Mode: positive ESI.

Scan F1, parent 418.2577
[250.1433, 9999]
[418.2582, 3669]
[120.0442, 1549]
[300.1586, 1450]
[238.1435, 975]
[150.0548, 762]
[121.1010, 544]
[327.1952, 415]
Composition C24H36NO5+; not identified further. (p = 0.98). Retention time: 325 s.
Peak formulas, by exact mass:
- 120.0442 C7H6NO+
- 121.1010 C9H13+
- 150.0548 C8H8NO2+
- 238.1435 C13H20NO3+
- 250.1433 C14H20NO3+
- 300.1586 C18H22NO3+
- 327.1952 C21H27O3+ loss of C3H9NO2
- 418.2582 C24H36NO5+ precursor

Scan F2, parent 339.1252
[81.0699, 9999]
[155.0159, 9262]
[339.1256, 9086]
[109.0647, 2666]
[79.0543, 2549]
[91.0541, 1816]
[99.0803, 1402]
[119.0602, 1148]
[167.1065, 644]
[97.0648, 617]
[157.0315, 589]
Ion C17H23O5S+, likely [M+H]+ of C17H22O5S; structure open. Likely class: Benzene and substituted derivatives. (p = 0.95). Retention time: 326 s.
Peak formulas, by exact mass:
- 79.0543 C6H7+
- 81.0699 C6H9+
- 91.0541 C7H7+
- 97.0648 C6H9O+
- 99.0803 C6H11O+
- 109.0647 C7H9O+
- 155.0159 C7H7O2S+
- 157.0315 C7H9O2S+
- 167.1065 C10H15O2+
- 339.1256 C17H23O5S+ precursor

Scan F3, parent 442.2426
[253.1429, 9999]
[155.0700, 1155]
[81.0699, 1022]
Ion C22H36NO8+, likely [M+NH4]+ of C22H32O8; structure open. Likely class: Carboxylic acids and derivatives. (p = 0.97). Retention time: 333 s.
Peak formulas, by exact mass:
- 81.0699 C6H9+
- 155.0700 C8H11O3+
- 253.1429 C14H21O4+

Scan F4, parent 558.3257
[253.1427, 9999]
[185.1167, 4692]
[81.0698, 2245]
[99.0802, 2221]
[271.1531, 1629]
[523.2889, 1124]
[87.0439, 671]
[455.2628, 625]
Ion C28H48NO10+, likely [M+NH4]+ of C28H44O10; structure open. Likely class: Carboxylic acids and derivatives. (p = 0.98). Retention time: 340 s.
Peak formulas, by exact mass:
- 81.0698 C6H9+
- 87.0439 C4H7O2+
- 99.0802 C6H11O+
- 185.1167 C10H17O3+
- 253.1427 C14H21O4+
- 271.1531 C14H23O5+
- 455.2628 C24H39O8+
- 523.2889 C28H43O9+ loss of H2O + NH3

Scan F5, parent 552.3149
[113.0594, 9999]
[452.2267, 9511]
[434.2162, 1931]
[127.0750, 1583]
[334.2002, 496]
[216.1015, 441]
Composition C29H46NO9+; not identified further. (p = 0.95). Retention time: 342 s.
Peak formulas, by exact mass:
- 113.0594 C6H9O2+
- 127.0750 C7H11O2+
- 216.1015 C13H14NO2+
- 334.2002 C19H28NO4+
- 434.2162 C23H32NO7+
- 452.2267 C23H34NO8+

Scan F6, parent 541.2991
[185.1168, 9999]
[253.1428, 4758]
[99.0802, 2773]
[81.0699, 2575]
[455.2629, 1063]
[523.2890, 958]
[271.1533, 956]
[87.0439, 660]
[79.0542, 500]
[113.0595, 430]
Composition C28H45O10+; not identified further. Likely class: Carboxylic acids and derivatives. (p = 0.94). Retention time: 343 s.
Peak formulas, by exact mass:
- 79.0542 C6H7+
- 81.0699 C6H9+
- 87.0439 C4H7O2+
- 99.0802 C6H11O+
- 113.0595 C6H9O2+
- 185.1168 C10H17O3+
- 253.1428 C14H21O4+
- 271.1533 C14H23O5+
- 455.2629 C24H39O8+ loss of C4H6O2
- 523.2890 C28H43O9+ loss of H2O

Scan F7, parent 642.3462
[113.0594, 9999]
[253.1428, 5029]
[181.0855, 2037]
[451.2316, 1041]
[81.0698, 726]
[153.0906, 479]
Ion C32H52NO12+, likely [M+NH4]+ of C32H48O12; structure open. Likely class: Carboxylic acids and derivatives. (p = 0.99). Retention time: 354 s.
Peak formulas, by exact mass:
- 81.0698 C6H9+
- 113.0594 C6H9O2+
- 153.0906 C9H13O2+
- 181.0855 C10H13O3+
- 253.1428 C14H21O4+
- 451.2316 C24H35O8+

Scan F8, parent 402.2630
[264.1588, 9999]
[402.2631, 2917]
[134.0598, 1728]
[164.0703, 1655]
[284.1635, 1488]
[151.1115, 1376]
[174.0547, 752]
Ion C24H36NO4+, likely [M+H]+ of C24H35NO4; structure open. (p = 0.75). Retention time: 356 s.
Peak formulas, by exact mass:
- 134.0598 C8H8NO+
- 151.1115 C10H15O+
- 164.0703 C9H10NO2+
- 174.0547 C10H8NO2+
- 264.1588 C15H22NO3+
- 284.1635 C18H22NO2+
- 402.2631 C24H36NO4+ precursor

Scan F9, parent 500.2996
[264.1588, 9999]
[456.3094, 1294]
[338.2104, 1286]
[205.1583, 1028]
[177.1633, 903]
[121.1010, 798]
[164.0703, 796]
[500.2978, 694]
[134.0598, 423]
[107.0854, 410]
Composition C29H42NO6+; not identified further. (p = 0.94). Retention time: 366 s.
Peak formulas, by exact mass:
- 107.0854 C8H11+
- 121.1010 C9H13+
- 134.0598 C8H8NO+
- 164.0703 C9H10NO2+
- 177.1633 C13H21+
- 205.1583 C14H21O+
- 264.1588 C15H22NO3+
- 338.2104 C22H28NO2+
- 456.3094 C28H42NO4+ loss of CO2
- 500.2978 C29H42NO6+ precursor

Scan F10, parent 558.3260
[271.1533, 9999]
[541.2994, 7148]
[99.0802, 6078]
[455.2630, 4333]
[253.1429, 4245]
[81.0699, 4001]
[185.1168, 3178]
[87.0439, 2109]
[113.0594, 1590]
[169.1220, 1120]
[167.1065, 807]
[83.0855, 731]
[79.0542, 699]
Composition C28H48NO10+; not identified further. Likely class: Carboxylic acids and derivatives. (p = 0.98). Retention time: 372 s.
Peak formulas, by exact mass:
- 79.0542 C6H7+
- 81.0699 C6H9+
- 83.0855 C6H11+
- 87.0439 C4H7O2+
- 99.0802 C6H11O+
- 113.0594 C6H9O2+
- 167.1065 C10H15O2+
- 169.1220 C10H17O2+
- 185.1168 C10H17O3+
- 253.1429 C14H21O4+
- 271.1533 C14H23O5+
- 455.2630 C24H39O8+
- 541.2994 C28H45O10+ loss of NH3

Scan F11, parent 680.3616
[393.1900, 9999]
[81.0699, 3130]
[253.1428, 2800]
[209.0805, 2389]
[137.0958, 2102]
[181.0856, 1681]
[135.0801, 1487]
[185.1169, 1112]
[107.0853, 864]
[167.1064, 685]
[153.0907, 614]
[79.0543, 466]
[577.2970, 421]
Ion C35H54NO12+, likely [M+NH4]+ of C35H50O12; structure open. (p = 0.96). Retention time: 378 s.
Peak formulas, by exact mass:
- 79.0543 C6H7+
- 81.0699 C6H9+
- 107.0853 C8H11+
- 135.0801 C9H11O+
- 137.0958 C9H13O+
- 153.0907 C9H13O2+
- 167.1064 C10H15O2+
- 181.0856 C10H13O3+
- 185.1169 C10H17O3+
- 209.0805 C11H13O4+
- 253.1428 C14H21O4+
- 393.1900 C21H29O7+

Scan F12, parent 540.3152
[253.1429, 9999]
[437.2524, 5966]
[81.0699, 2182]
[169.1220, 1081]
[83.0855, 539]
Ion C28H46NO9+, likely [M+NH4]+ of C28H42O9; structure open. Likely class: Carboxylic acids and derivatives. (p = 0.94). Retention time: 388 s.
Possible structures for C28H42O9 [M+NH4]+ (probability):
- C=C(C)C(=O)OCC(CC)(COCC(CC)(COC(=O)C(=C)C)COC(=O)C(=C)C)COC(=O)C(=C)C, p=0.43
- other, p=0.57
Peak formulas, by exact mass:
- 81.0699 C6H9+
- 83.0855 C6H11+
- 169.1220 C10H17O2+
- 253.1429 C14H21O4+
- 437.2524 C24H37O7+

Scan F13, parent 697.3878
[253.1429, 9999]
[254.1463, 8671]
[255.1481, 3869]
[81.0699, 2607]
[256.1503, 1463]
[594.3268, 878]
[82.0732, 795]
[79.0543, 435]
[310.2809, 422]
No confident match or formula. Retention time: 399 s.

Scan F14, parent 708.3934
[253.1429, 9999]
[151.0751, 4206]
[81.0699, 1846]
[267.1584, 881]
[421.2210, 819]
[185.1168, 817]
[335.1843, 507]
Ion C37H58NO12+, likely [M+NH4]+ of C37H54O12; structure open. (p = 0.94). Retention time: 401 s.
Peak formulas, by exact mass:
- 81.0699 C6H9+
- 151.0751 C9H11O2+
- 185.1168 C10H17O3+
- 253.1429 C14H21O4+
- 267.1584 C15H23O4+
- 335.1843 C19H27O5+
- 421.2210 C23H33O7+

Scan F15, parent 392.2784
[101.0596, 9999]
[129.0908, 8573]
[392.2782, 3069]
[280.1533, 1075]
Formula only (level 4): C23H37NO4, [M+H]+. Retention time: 404 s.
Peak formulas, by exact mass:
- 101.0596 C5H9O2+
- 129.0908 C7H13O2+
- 280.1533 C15H22NO4+
- 392.2782 C23H38NO4+ precursor

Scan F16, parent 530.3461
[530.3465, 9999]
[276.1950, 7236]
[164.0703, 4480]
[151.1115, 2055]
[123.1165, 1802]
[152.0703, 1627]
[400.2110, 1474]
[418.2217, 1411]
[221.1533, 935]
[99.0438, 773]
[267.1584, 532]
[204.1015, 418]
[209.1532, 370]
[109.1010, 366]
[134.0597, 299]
Composition C31H48NO6+; not identified further. (p = 0.94). Retention time: 405 s.
Peak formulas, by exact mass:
- 99.0438 C5H7O2+
- 109.1010 C8H13+
- 123.1165 C9H15+
- 134.0597 C8H8NO+
- 151.1115 C10H15O+
- 152.0703 C8H10NO2+
- 164.0703 C9H10NO2+
- 204.1015 C12H14NO2+
- 209.1532 C13H21O2+
- 221.1533 C14H21O2+
- 267.1584 C15H23O4+
- 276.1950 C17H26NO2+
- 400.2110 C23H30NO5+
- 418.2217 C23H32NO6+
- 530.3465 C31H48NO6+ precursor

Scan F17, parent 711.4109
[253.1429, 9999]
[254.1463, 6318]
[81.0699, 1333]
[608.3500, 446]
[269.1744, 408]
Unassigned. Retention time: 409 s.

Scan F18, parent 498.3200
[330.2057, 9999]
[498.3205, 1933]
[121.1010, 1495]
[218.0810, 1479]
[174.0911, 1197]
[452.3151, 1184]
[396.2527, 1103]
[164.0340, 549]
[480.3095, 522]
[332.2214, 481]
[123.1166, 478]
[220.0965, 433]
Composition C30H44NO5+; not identified further. (p = 0.99). Retention time: 409 s.
Peak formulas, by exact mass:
- 121.1010 C9H13+
- 123.1166 C9H15+
- 164.0340 C8H6NO3+
- 174.0911 C11H12NO+
- 218.0810 C12H12NO3+
- 220.0965 C12H14NO3+
- 330.2057 C20H28NO3+
- 332.2214 C20H30NO3+
- 396.2527 C25H34NO3+
- 452.3151 C29H42NO3+ loss of CH2O2
- 480.3095 C30H42NO4+ loss of H2O
- 498.3205 C30H44NO5+ precursor

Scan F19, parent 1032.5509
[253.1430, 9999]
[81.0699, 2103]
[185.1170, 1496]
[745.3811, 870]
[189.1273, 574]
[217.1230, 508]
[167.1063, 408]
Not annotated. Retention time: 433 s.

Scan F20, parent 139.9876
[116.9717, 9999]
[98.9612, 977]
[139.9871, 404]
No confident match or formula. Retention time: 436 s.

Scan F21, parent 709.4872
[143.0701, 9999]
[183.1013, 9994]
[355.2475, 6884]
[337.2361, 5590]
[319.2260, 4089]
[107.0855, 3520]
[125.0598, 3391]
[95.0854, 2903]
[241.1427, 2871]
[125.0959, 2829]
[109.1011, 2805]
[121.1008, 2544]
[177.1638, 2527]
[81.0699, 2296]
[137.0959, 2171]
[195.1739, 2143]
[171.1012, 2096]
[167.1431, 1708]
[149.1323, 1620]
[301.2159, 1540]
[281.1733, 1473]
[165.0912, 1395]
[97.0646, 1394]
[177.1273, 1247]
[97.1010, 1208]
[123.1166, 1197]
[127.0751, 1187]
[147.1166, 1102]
Composition C40H69O10+; not identified further. (p = 1.00). Retention time: 452 s.
Peak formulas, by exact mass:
- 81.0699 C6H9+
- 95.0854 C7H11+
- 97.0646 C6H9O+
- 97.1010 C7H13+
- 107.0855 C8H11+
- 109.1011 C8H13+
- 121.1008 C9H13+
- 123.1166 C9H15+
- 125.0598 C7H9O2+
- 125.0959 C8H13O+
- 127.0751 C7H11O2+
- 137.0959 C9H13O+
- 143.0701 C7H11O3+
- 147.1166 C11H15+
- 149.1323 C11H17+
- 165.0912 C10H13O2+
- 167.1431 C11H19O+
- 171.1012 C9H15O3+
- 177.1273 C12H17O+
- 177.1638 C13H21+
- 183.1013 C10H15O3+
- 195.1739 C13H23O+
- 241.1427 C13H21O4+
- 281.1733 C16H25O4+
- 301.2159 C20H29O2+
- 319.2260 C20H31O3+
- 337.2361 C20H33O4+
- 355.2475 C20H35O5+

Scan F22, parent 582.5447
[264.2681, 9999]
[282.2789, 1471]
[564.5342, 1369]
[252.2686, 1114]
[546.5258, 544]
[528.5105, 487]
[M+H]+ of Cer 36:1;O3, C36H71NO4. (p = 0.94). Retention time: 461 s.
Peak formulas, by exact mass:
- 252.2686 C17H34N+
- 264.2681 C18H34N+
- 282.2789 C18H36NO+
- 546.5258 C36H68NO2+ loss of 2 H2O
- 564.5342 C36H70NO3+ loss of H2O

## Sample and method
Source: Homo sapiens
Instrument: Q Exactive
Study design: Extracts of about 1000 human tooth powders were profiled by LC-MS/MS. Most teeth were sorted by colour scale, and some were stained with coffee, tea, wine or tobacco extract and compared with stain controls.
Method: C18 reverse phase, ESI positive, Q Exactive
Material: tooth powder
Clinical group: no disease reported
Extract: methanol-water (1:1)
Project: phase2 1000 teeth
